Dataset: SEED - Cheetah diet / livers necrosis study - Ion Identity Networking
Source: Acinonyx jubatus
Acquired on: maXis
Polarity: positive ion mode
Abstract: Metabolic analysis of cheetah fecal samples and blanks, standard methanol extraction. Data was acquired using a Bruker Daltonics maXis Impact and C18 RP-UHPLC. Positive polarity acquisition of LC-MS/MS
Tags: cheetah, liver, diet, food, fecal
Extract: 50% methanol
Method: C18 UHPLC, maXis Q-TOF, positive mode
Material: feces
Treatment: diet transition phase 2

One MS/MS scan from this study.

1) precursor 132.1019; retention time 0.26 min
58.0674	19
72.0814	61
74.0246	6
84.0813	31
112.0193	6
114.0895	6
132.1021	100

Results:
1 (132.1019): Ion formula C6H14NO2+; adduct and structure open.
Annotated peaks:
  72.0814 C4H10N+ (C2H4O2 lost)
  74.0246 C2H4NO2+ (C4H10 lost)
  84.0813 C5H10N+ (CH4O2 lost)
  132.1021 C6H14NO2+ precursor
